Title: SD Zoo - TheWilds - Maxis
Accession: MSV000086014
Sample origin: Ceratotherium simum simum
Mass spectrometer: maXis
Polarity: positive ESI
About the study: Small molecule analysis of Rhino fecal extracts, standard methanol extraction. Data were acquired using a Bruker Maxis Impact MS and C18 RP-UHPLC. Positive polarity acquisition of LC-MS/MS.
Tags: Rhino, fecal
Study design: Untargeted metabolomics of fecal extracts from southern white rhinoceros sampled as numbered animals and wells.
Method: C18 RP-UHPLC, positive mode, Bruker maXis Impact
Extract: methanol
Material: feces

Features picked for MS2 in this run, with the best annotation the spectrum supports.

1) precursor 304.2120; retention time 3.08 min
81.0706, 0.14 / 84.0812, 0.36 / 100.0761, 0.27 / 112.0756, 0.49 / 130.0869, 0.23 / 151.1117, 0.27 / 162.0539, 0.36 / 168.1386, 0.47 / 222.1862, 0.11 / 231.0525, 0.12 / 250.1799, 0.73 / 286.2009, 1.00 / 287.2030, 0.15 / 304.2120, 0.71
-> Main product ions: 286.2009 C15H28NO4+, 250.1799 C15H24NO2+, 112.0756 C6H10NO+. C15H30NO5+; most likely C15H29NO5 as [M+H]+. No structure assigned. (p = 0.99).
Possible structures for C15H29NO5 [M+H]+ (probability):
- O=C(O)CCCCCCCC(O)CNCCCCC(=O)O (in silico), p=0.11
- not listed, p=0.89

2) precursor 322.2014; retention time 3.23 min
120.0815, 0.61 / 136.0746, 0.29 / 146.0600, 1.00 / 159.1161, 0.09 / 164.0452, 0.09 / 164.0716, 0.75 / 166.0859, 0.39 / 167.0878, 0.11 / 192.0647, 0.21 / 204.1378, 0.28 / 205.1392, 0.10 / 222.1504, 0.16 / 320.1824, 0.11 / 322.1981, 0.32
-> Main product ions: 204.1378 C13H18NO+, 166.0859 C9H12NO2+, 164.0716 C9H10NO2+, 146.0600 C9H8NO+, 136.0746 C8H10NO+, 120.0815 C8H10N+. C18H28NO4+; most likely C18H27NO4 as [M+H]+. No structure assigned. (p = 0.92).
Possible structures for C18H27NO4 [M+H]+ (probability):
- CC(C)COC(=O)NC(Cc1ccccc1)C(=O)OCC(C)C, p=0.07
- butyl 2-(butoxycarbonylamino)-3-phenylpropanoate, CCCCOC(=O)NC(Cc1ccccc1)C(=O)OCCCC, p=0.04
- not listed, p=0.89

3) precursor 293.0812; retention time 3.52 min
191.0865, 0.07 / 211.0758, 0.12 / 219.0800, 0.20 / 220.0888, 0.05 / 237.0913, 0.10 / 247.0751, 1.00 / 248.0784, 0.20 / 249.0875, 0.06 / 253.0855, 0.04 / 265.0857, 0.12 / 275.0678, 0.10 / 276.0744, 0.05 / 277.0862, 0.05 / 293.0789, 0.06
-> Fragment formulas: 247.0751 C17H11O2+, 219.0800 C16H11O+. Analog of Dihydrotanshinone i (Cc1cccc2c3c(ccc12)C1=C(C(=O)C3=O)C(C)CO1); mass difference +13.9793, +O -H2. So [M+H]+ of C18H12O4. The link is tentative.

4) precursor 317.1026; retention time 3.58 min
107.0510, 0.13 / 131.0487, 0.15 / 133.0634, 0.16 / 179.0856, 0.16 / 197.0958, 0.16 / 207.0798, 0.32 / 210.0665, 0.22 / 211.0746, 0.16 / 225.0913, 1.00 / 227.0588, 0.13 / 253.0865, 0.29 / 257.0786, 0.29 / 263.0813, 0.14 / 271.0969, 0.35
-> C17H17O6+; most likely C17H16O6 as [M+H]+. No structure assigned. (p = 0.93).
Possible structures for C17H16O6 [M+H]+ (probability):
- O=C(O)Cc1cc(Cc2ccc(O)c(CC(=O)O)c2)ccc1O, p=0.08
- O=C(O)CCc1ccc(O)c(-c2cc(CC(=O)O)ccc2O)c1 (in silico), p=0.03
- not listed, p=0.89

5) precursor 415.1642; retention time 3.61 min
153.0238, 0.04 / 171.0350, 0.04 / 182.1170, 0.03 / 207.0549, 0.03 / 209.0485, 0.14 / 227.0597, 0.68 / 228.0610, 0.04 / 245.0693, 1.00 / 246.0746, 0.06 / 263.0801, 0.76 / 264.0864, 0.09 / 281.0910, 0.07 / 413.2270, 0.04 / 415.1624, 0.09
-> Unknown.
